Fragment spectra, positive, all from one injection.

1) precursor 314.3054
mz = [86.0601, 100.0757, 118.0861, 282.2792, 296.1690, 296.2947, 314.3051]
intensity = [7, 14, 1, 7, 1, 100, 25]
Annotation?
C19H40NO2+; most likely C19H39NO2 as [M+H]+. No structure assigned. Observed at 347 s.
Peak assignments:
- 86.0601 = C4H8NO+
- 100.0757 = C5H10NO+
- 282.2792 = C18H36NO+ loss of CH4O
- 296.2947 = C19H38NO+ loss of H2O
- 314.3051 = precursor

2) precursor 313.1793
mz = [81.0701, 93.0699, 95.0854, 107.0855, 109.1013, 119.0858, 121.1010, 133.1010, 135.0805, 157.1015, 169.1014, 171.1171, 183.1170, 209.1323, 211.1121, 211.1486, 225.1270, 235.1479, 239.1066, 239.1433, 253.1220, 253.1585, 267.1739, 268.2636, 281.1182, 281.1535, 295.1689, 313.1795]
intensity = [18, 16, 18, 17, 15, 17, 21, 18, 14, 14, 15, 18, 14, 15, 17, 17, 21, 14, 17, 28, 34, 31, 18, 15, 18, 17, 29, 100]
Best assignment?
Ion formula C20H25O3+; adduct and structure open. Observed at 349 s.
Peak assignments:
- 81.0701 = C6H9+
- 93.0699 = C7H9+
- 95.0854 = C7H11+
- 107.0855 = C8H11+
- 109.1013 = C8H13+
- 119.0858 = C9H11+
- 121.1010 = C9H13+
- 133.1010 = C10H13+
- 135.0805 = C9H11O+
- 157.1015 = C12H13+
- 169.1014 = C13H13+
- 171.1171 = C13H15+
- 183.1170 = C14H15+
- 209.1323 = C16H17+
- 211.1121 = C15H15O+
- 211.1486 = C16H19+
- 225.1270 = C16H17O+ loss of C4H8O2
- 235.1479 = C18H19+ loss of C2H6O3
- 239.1066 = C16H15O2+ loss of C4H10O
- 239.1433 = C17H19O+ loss of C3H6O2
- 253.1220 = C17H17O2+ loss of C3H8O
- 253.1585 = C18H21O+ loss of C2H4O2
- 267.1739 = C19H23O+ loss of CH2O2
- 281.1535 = C19H21O2+ loss of CH4O
- 295.1689 = C20H23O2+ loss of H2O
- 313.1795 = precursor

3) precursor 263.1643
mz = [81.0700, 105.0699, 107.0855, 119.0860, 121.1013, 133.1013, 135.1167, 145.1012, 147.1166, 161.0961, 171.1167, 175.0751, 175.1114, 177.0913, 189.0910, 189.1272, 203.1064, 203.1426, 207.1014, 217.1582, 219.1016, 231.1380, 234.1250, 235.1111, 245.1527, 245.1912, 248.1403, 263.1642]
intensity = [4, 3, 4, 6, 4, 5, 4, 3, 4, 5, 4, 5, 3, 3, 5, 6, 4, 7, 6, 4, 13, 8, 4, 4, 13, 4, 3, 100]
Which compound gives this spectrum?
C16H23O3+; most likely C16H22O3 as [M+H]+. No structure assigned. Observed at 352 s.
Peak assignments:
- 81.0700 = C6H9+
- 105.0699 = C8H9+
- 107.0855 = C8H11+
- 119.0860 = C9H11+
- 121.1013 = C9H13+
- 133.1013 = C10H13+
- 135.1167 = C10H15+
- 145.1012 = C11H13+
- 147.1166 = C11H15+
- 161.0961 = C11H13O+
- 171.1167 = C13H15+ loss of C3H8O3
- 175.0751 = C11H11O2+ loss of C5H12O
- 175.1114 = C12H15O+ loss of C4H8O2
- 177.0913 = C11H13O2+ loss of C5H10O
- 189.0910 = C12H13O2+ loss of C4H10O
- 189.1272 = C13H17O+ loss of C3H6O2
- 203.1064 = C13H15O2+ loss of C3H8O
- 203.1426 = C14H19O+ loss of C2H4O2
- 207.1014 = C12H15O3+ loss of C4H8
- 217.1582 = C15H21O+ loss of CH2O2
- 219.1016 = C13H15O3+ loss of C3H8
- 231.1380 = C15H19O2+ loss of CH4O
- 234.1250 = C14H18O3+•
- 245.1527 = C16H21O2+ loss of H2O
- 248.1403 = C15H20O3+•
- 263.1642 = precursor

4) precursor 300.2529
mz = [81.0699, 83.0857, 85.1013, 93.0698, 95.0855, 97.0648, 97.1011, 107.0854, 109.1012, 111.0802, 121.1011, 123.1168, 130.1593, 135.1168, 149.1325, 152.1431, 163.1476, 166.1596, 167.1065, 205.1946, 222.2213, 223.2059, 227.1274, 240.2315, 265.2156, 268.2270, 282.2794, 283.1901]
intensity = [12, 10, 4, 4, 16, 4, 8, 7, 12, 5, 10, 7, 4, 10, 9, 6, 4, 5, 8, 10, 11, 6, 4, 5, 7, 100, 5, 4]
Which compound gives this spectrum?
Ion formula C17H34NO3+; adduct and structure open. Observed at 355 s.
Peak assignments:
- 81.0699 = C6H9+
- 83.0857 = C6H11+
- 93.0698 = C7H9+
- 95.0855 = C7H11+
- 97.0648 = C6H9O+
- 97.1011 = C7H13+
- 107.0854 = C8H11+
- 109.1012 = C8H13+
- 111.0802 = C7H11O+
- 121.1011 = C9H13+
- 123.1168 = C9H15+
- 130.1593 = C8H20N+
- 135.1168 = C10H15+
- 149.1325 = C11H17+
- 152.1431 = C10H18N+
- 163.1476 = C12H19+
- 166.1596 = C11H20N+
- 205.1946 = C15H25+ loss of C2H9NO3
- 222.2213 = C15H28N+ loss of C2H6O3
- 223.2059 = C15H27O+ loss of C2H7NO2
- 240.2315 = C15H30NO+ loss of C2H4O2
- 265.2156 = C17H29O2+ loss of H2O + NH3
- 268.2270 = C16H30NO2+ loss of CH4O

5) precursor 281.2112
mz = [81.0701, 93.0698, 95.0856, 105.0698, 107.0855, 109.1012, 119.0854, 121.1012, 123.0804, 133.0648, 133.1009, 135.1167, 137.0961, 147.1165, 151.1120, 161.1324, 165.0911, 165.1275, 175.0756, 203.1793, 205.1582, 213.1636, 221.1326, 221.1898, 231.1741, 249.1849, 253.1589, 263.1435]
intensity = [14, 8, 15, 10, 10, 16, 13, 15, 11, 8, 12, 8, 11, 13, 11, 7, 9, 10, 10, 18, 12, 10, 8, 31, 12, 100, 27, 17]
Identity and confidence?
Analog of Methyl jasmonate (CCC=CCC1C(=O)CCC1CC(=O)OC); mass difference +56.0626, +C4H8. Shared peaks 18, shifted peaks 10. So [M+H]+ of C17H28O3. The scaffold is a hypothesis. Observed at 356 s.
Peak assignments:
- 81.0701 = C6H9+
- 93.0698 = C7H9+
- 95.0856 = C7H11+
- 105.0698 = C8H9+
- 107.0855 = C8H11+
- 109.1012 = C8H13+
- 119.0854 = C9H11+
- 121.1012 = C9H13+
- 123.0804 = C8H11O+
- 133.1009 = C10H13+
- 135.1167 = C10H15+
- 147.1165 = C11H15+
- 151.1120 = C10H15O+
- 161.1324 = C12H17+
- 165.0911 = C10H13O2+
- 165.1275 = C11H17O+
- 203.1793 = C15H23+ loss of C2H6O3
- 205.1582 = C14H21O+ loss of C3H8O2
- 221.1898 = C15H25O+ loss of C2H4O2
- 231.1741 = C16H23O+ loss of CH6O2
- 249.1849 = C16H25O2+ loss of CH4O

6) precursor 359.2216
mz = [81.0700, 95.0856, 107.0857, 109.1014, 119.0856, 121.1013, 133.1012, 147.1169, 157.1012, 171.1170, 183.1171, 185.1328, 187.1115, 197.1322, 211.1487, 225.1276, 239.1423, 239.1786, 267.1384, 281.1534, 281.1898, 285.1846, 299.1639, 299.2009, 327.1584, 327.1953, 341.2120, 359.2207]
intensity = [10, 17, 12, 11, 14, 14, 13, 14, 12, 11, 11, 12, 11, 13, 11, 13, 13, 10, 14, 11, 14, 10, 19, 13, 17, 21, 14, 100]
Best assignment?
Ion formula C22H31O4+; adduct and structure open. Observed at 357 s.
Peak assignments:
- 81.0700 = C6H9+
- 95.0856 = C7H11+
- 107.0857 = C8H11+
- 109.1014 = C8H13+
- 119.0856 = C9H11+
- 121.1013 = C9H13+
- 133.1012 = C10H13+
- 147.1169 = C11H15+
- 157.1012 = C12H13+
- 171.1170 = C13H15+
- 183.1171 = C14H15+
- 185.1328 = C14H17+
- 187.1115 = C13H15O+
- 197.1322 = C15H17+
- 211.1487 = C16H19+
- 225.1276 = C16H17O+
- 239.1423 = C17H19O+
- 239.1786 = C18H23+
- 281.1534 = C19H21O2+ loss of C3H10O2
- 281.1898 = C20H25O+ loss of C2H6O3
- 285.1846 = C19H25O2+ loss of C3H6O2
- 299.1639 = C19H23O3+ loss of C3H8O
- 299.2009 = C20H27O2+ loss of C2H4O2
- 327.1953 = C21H27O3+ loss of CH4O
- 341.2120 = C22H29O3+ loss of H2O
- 359.2207 = precursor

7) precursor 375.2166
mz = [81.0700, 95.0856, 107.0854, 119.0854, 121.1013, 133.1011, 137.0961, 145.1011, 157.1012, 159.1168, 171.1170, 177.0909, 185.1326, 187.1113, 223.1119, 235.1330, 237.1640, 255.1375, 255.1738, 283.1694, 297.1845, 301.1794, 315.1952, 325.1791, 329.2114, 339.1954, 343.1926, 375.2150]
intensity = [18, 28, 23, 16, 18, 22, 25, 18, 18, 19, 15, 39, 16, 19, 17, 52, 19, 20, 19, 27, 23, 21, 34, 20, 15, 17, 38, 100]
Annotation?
Ion formula C22H31O5+; adduct and structure open. Observed at 357 s.
Peak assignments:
- 81.0700 = C6H9+
- 95.0856 = C7H11+
- 107.0854 = C8H11+
- 119.0854 = C9H11+
- 121.1013 = C9H13+
- 133.1011 = C10H13+
- 137.0961 = C9H13O+
- 145.1011 = C11H13+
- 157.1012 = C12H13+
- 159.1168 = C12H15+
- 171.1170 = C13H15+
- 177.0909 = C11H13O2+
- 185.1326 = C14H17+
- 187.1113 = C13H15O+
- 235.1330 = C14H19O3+
- 237.1640 = C18H21+
- 255.1375 = C17H19O2+
- 255.1738 = C18H23O+
- 283.1694 = C19H23O2+ loss of C3H8O3
- 297.1845 = C20H25O2+ loss of C2H6O3
- 301.1794 = C19H25O3+ loss of C3H6O2
- 315.1952 = C20H27O3+ loss of C2H4O2
- 325.1791 = C21H25O3+ loss of CH6O2
- 329.2114 = C21H29O3+ loss of CH2O2
- 339.1954 = C22H27O3+ loss of 2 H2O
- 375.2150 = precursor

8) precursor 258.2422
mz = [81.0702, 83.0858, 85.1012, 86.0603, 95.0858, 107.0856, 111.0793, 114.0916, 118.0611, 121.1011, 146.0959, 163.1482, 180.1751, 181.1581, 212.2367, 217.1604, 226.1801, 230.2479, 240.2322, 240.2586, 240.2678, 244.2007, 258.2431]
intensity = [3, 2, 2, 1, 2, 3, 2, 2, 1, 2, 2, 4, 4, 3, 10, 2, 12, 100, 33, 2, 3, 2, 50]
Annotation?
C15H32NO2+; most likely C15H31NO2 as [M+H]+. No structure assigned. Observed at 360 s.
Peak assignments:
- 212.2367 = C14H30N+ loss of CH2O2
- 230.2479 = C14H32NO+ loss of CO
- 240.2322 = C15H30NO+ loss of H2O
- 258.2431 = precursor

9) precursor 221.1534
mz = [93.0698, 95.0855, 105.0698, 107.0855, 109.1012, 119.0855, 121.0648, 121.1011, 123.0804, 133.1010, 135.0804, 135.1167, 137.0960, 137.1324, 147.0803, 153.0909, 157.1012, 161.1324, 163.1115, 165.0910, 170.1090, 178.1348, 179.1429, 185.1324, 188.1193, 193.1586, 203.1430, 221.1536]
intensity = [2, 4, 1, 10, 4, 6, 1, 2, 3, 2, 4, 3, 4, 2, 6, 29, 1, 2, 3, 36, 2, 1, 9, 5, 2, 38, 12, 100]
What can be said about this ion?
Ion formula C14H21O2+; adduct and structure open. Observed at 361 s.
Peak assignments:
- 93.0698 = C7H9+
- 95.0855 = C7H11+
- 107.0855 = C8H11+
- 109.1012 = C8H13+
- 119.0855 = C9H11+
- 121.1011 = C9H13+
- 123.0804 = C8H11O+ loss of C6H10O
- 133.1010 = C10H13+ loss of C4H8O2
- 135.0804 = C9H11O+ loss of C5H10O
- 135.1167 = C10H15+ loss of C4H6O2
- 137.0960 = C9H13O+ loss of C5H8O
- 137.1324 = C10H17+ loss of C4H4O2
- 147.0803 = C10H11O+ loss of C4H10O
- 153.0909 = C9H13O2+ loss of C5H8
- 161.1324 = C12H17+ loss of C2H4O2
- 163.1115 = C11H15O+ loss of C3H6O
- 165.0910 = C10H13O2+ loss of C4H8
- 179.1429 = C12H19O+ loss of C2H2O
- 185.1324 = C14H17+ loss of 2 H2O
- 193.1586 = C13H21O+ loss of CO
- 203.1430 = C14H19O+ loss of H2O
- 221.1536 = precursor

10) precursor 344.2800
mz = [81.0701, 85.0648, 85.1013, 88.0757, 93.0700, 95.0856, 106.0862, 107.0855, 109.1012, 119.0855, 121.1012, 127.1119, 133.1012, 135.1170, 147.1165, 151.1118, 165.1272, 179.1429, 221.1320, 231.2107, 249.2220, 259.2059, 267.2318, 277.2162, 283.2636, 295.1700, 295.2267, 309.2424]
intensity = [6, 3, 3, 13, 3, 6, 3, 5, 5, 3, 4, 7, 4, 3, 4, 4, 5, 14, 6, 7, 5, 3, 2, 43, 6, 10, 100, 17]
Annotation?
C19H38NO4+; most likely C19H34O4 as [M+NH4]+. No structure assigned. Class: Fatty Acyls. Observed at 364 s.
Peak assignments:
- 81.0701 = C6H9+
- 95.0856 = C7H11+
- 107.0855 = C8H11+
- 109.1012 = C8H13+
- 127.1119 = C8H15O+
- 147.1165 = C11H15+
- 165.1272 = C11H17O+
- 179.1429 = C12H19O+
- 231.2107 = C17H27+
- 249.2220 = C17H29O+ loss of C2H9NO3
- 277.2162 = C18H29O2+ loss of CH9NO2
- 283.2636 = C18H35O2+ loss of CH3NO2
- 295.2267 = C18H31O3+ loss of CH7NO
- 309.2424 = C19H33O3+ loss of H2O + NH3

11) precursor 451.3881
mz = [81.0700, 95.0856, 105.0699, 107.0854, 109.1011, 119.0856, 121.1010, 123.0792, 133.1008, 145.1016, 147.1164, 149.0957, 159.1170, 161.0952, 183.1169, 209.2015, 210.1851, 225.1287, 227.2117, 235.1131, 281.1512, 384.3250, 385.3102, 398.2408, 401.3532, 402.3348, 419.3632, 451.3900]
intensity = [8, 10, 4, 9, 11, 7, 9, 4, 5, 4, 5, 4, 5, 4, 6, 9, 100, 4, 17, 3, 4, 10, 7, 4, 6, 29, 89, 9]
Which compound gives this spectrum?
Ion formula C27H51N2O3+; adduct and structure open. Observed at 365 s.
Peak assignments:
- 81.0700 = C6H9+
- 95.0856 = C7H11+
- 105.0699 = C8H9+
- 107.0854 = C8H11+
- 109.1011 = C8H13+
- 119.0856 = C9H11+
- 121.1010 = C9H13+
- 133.1008 = C10H13+
- 147.1164 = C11H15+
- 159.1170 = C12H15+
- 183.1169 = C14H15+
- 209.2015 = C13H25N2+
- 210.1851 = C13H24NO+
- 227.2117 = C13H27N2O+
- 384.3250 = C26H42NO+ loss of CH9NO2
- 401.3532 = C26H45N2O+ loss of CH6O2
- 419.3632 = C26H47N2O2+ loss of CH4O
- 451.3900 = precursor

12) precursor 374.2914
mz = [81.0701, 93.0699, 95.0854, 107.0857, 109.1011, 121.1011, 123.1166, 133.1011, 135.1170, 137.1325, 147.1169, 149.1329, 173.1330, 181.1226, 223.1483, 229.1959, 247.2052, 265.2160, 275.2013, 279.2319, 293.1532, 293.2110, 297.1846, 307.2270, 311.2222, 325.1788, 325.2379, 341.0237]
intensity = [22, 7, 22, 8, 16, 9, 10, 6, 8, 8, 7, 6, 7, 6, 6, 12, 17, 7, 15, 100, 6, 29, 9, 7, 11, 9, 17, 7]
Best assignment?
C20H40NO5+; most likely C20H36O5 as [M+NH4]+. No structure assigned. Observed at 365 s.
Peak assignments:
- 81.0701 = C6H9+
- 93.0699 = C7H9+
- 95.0854 = C7H11+
- 107.0857 = C8H11+
- 109.1011 = C8H13+
- 121.1011 = C9H13+
- 123.1166 = C9H15+
- 133.1011 = C10H13+
- 135.1170 = C10H15+
- 137.1325 = C10H17+
- 147.1169 = C11H15+
- 149.1329 = C11H17+
- 173.1330 = C13H17+
- 181.1226 = C11H17O2+
- 229.1959 = C17H25+
- 247.2052 = C17H27O+
- 265.2160 = C17H29O2+
- 275.2013 = C18H27O2+ loss of C2H13NO3
- 279.2319 = C18H31O2+ loss of C2H9NO3
- 293.2110 = C18H29O3+ loss of C2H11NO2
- 307.2270 = C19H31O3+ loss of CH9NO2
- 311.2222 = C18H31O4+ loss of C2H9NO
- 325.2379 = C19H33O4+ loss of CH7NO

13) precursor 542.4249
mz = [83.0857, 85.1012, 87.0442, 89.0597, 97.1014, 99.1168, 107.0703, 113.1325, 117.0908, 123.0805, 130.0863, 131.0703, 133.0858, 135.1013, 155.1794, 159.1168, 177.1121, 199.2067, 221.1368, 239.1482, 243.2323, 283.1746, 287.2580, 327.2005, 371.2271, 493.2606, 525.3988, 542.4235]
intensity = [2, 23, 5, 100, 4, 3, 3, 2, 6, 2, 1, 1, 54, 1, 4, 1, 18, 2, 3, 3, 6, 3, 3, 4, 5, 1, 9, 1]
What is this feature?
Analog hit: Polidocanol | CCCCCCCCCCCCOCCOCCOCCOCCOCCOCCOCCOCCOCCO | [M+NH4]+ | delta -58.0419 | -C3H6O. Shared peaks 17, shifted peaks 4. So [M+NH4]+ of C27H56O9. The scaffold is a hypothesis. Observed at 366 s.
Peak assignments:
- 83.0857 = C6H11+
- 85.1012 = C6H13+
- 87.0442 = C4H7O2+
- 89.0597 = C4H9O2+
- 97.1014 = C7H13+
- 99.1168 = C7H15+
- 107.0703 = C4H11O3+
- 113.1325 = C8H17+
- 117.0908 = C6H13O2+
- 131.0703 = C6H11O3+
- 133.0858 = C6H13O3+
- 135.1013 = C6H15O3+
- 155.1794 = C11H23+
- 177.1121 = C8H17O4+
- 239.1482 = C10H23O6+
- 243.2323 = C15H31O2+
- 283.1746 = C12H27O7+
- 327.2005 = C14H31O8+
- 371.2271 = C16H35O9+
- 525.3988 = C27H57O9+ loss of NH3
- 542.4235 = precursor

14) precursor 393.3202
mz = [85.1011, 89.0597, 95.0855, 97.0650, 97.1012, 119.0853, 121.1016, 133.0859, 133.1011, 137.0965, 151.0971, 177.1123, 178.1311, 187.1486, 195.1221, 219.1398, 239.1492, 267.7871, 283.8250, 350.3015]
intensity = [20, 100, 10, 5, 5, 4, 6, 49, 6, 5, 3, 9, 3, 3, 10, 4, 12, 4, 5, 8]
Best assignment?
C21H45O6+; most likely C21H44O6 as [M+H]+. No structure assigned. Class: Organooxygen compounds. Observed at 369 s.
Peak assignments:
- 85.1011 = C6H13+
- 95.0855 = C7H11+
- 97.0650 = C6H9O+
- 97.1012 = C7H13+
- 119.0853 = C9H11+
- 121.1016 = C9H13+
- 133.1011 = C10H13+
- 137.0965 = C9H13O+
- 195.1221 = C8H19O5+
- 239.1492 = C10H23O6+
Candidates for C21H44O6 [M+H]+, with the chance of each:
- 2-[2-[2-[2-(2-undecoxyethoxy)ethoxy]ethoxy]ethoxy]ethanol, CCCCCCCCCCCOCCOCCOCCOCCOCCO: 0.51
- CCCCCCCCC(C)COCCOCCOCCOCCOCCO: 0.04
- CCCCCCCC(C)CCOCCOCCOCCOCCOCCO: 0.03
- CCCCCCC(C)CCCOCCOCCOCCOCCOCCO: 0.03
- other: 0.39

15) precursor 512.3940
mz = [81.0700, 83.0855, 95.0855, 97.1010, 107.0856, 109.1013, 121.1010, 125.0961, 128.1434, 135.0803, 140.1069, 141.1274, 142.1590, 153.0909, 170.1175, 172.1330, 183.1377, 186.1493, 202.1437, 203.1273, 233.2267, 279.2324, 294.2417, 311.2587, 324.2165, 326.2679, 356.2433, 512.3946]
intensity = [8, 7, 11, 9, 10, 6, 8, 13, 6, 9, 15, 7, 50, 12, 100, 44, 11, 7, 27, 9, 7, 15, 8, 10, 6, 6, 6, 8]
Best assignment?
Ion formula C29H54NO6+; adduct and structure open. Observed at 370 s.
Peak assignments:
- 81.0700 = C6H9+
- 83.0855 = C6H11+
- 95.0855 = C7H11+
- 97.1010 = C7H13+
- 107.0856 = C8H11+
- 109.1013 = C8H13+
- 121.1010 = C9H13+
- 125.0961 = C8H13O+
- 128.1434 = C8H18N+
- 135.0803 = C9H11O+
- 140.1069 = C8H14NO+
- 141.1274 = C9H17O+
- 142.1590 = C9H20N+
- 153.0909 = C9H13O2+
- 170.1175 = C9H16NO2+
- 172.1330 = C9H18NO2+
- 183.1377 = C11H19O2+
- 186.1493 = C10H20NO2+
- 202.1437 = C10H20NO3+
- 203.1273 = C10H19O4+
- 233.2267 = C17H29+
- 279.2324 = C18H31O2+
- 294.2417 = C18H32NO2+
- 311.2587 = C19H35O3+
- 324.2165 = C18H30NO4+
- 326.2679 = C19H36NO3+
- 356.2433 = C19H34NO5+
- 512.3946 = precursor

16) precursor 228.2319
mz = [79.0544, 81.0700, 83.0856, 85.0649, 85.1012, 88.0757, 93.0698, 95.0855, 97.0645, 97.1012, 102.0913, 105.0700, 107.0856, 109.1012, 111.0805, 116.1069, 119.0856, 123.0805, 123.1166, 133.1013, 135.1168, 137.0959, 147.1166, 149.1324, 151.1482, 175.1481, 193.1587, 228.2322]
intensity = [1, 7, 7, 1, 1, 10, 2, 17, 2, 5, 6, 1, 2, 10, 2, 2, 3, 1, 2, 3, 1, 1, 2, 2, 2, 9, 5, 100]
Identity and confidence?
Ion formula C14H30NO+; adduct and structure open. Observed at 371 s.
Peak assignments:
- 79.0544 = C6H7+
- 81.0700 = C6H9+
- 83.0856 = C6H11+
- 85.0649 = C5H9O+
- 85.1012 = C6H13+
- 88.0757 = C4H10NO+
- 93.0698 = C7H9+
- 95.0855 = C7H11+
- 97.0645 = C6H9O+
- 97.1012 = C7H13+
- 102.0913 = C5H12NO+
- 107.0856 = C8H11+
- 109.1012 = C8H13+
- 111.0805 = C7H11O+
- 116.1069 = C6H14NO+
- 123.1166 = C9H15+
- 151.1482 = C11H19+ loss of C3H11NO
- 228.2322 = precursor

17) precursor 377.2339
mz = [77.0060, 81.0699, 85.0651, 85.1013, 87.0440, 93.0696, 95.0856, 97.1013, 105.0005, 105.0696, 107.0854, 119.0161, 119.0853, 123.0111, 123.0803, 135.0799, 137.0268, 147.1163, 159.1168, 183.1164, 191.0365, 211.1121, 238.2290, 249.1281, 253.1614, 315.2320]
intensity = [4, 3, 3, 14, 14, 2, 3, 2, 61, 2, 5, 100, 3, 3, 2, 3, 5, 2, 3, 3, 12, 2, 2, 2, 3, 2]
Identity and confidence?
C19H37O5S+; most likely C19H36O5S as [M+H]+. No structure assigned. Class: Carboxylic acids and derivatives. Observed at 371 s.
Peak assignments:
- 77.0060 = C2H5OS+
- 85.1013 = C6H13+
- 87.0440 = C4H7O2+
- 105.0005 = C3H5O2S+
- 107.0854 = C8H11+
- 119.0161 = C4H7O2S+
- 137.0268 = C4H9O3S+
- 191.0365 = C7H11O4S+

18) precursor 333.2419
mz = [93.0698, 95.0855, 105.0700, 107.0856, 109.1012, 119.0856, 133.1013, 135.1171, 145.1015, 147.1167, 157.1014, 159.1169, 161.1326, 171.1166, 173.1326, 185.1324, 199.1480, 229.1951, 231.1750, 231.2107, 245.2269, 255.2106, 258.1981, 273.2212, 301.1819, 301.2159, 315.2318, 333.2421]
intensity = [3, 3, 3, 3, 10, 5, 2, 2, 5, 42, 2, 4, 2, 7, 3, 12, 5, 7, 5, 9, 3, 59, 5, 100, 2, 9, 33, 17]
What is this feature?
C21H33O3+; most likely C21H32O3 as [M+H]+. No structure assigned. Observed at 373 s.
Peak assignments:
- 109.1012 = C8H13+
- 119.0856 = C9H11+
- 145.1015 = C11H13+
- 147.1167 = C11H15+
- 171.1166 = C13H15+
- 185.1324 = C14H17+
- 199.1480 = C15H19+
- 229.1951 = C17H25+
- 231.1750 = C16H23O+
- 231.2107 = C17H27+
- 255.2106 = C19H27+ loss of C2H6O3
- 273.2212 = C19H29O+ loss of C2H4O2
- 301.2159 = C20H29O2+ loss of CH4O
- 315.2318 = C21H31O2+ loss of H2O
- 333.2421 = precursor

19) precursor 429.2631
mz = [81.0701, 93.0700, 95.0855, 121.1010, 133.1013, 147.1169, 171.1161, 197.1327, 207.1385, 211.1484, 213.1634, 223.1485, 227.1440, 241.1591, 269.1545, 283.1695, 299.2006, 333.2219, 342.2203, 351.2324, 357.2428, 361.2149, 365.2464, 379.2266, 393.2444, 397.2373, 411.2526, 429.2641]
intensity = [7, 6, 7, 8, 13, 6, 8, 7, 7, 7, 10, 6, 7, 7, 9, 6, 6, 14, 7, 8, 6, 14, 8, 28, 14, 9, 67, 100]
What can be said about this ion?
Ion formula C26H37O5+; adduct and structure open. Observed at 376 s.
Peak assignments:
- 81.0701 = C6H9+
- 93.0700 = C7H9+
- 95.0855 = C7H11+
- 121.1010 = C9H13+
- 133.1013 = C10H13+
- 147.1169 = C11H15+
- 171.1161 = C13H15+
- 197.1327 = C15H17+
- 207.1385 = C13H19O2+
- 211.1484 = C16H19+
- 213.1634 = C16H21+
- 223.1485 = C17H19+
- 227.1440 = C16H19O+
- 241.1591 = C17H21O+
- 269.1545 = C18H21O2+
- 283.1695 = C19H23O2+
- 299.2006 = C20H27O2+
- 333.2219 = C24H29O+ loss of C2H8O4
- 351.2324 = C24H31O2+ loss of C2H6O3
- 357.2428 = C23H33O3+ loss of C3H4O2
- 361.2149 = C25H29O2+ loss of CH8O3
- 365.2464 = C25H33O2+ loss of CH2O2 + H2O
- 379.2266 = C25H31O3+ loss of CH6O2
- 397.2373 = C25H33O4+ loss of CH4O
- 411.2526 = C26H35O4+ loss of H2O
- 429.2641 = precursor

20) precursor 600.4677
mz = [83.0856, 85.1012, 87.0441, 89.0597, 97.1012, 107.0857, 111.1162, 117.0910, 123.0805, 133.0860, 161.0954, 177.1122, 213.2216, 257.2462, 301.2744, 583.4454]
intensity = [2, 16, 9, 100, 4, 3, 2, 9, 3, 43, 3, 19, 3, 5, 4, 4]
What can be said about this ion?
C30H62O10, [M+NH4]+: Polidocanol or an isomer (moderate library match). CCCCCCCCCCCCOCCOCCOCCOCCOCCOCCOCCOCCOCCO Chain isomers are possible. Observed at 376 s.
Peak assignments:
- 85.1012 = C6H13+
- 89.0597 = C4H9O2+
- 117.0910 = C6H13O2+
- 133.0860 = C6H13O3+
- 177.1122 = C8H17O4+
- 301.2744 = C18H37O3+

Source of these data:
Source given for the study: environmental samples
Instrument: Q Exactive
Study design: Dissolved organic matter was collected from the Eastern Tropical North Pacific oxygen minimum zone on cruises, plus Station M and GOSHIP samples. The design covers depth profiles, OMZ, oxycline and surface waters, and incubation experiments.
Extract: solid phase extraction (PPL), methanol
Method: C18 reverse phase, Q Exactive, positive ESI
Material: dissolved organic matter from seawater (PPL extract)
Data set: Lab ETNP 2017 and 2018
Repository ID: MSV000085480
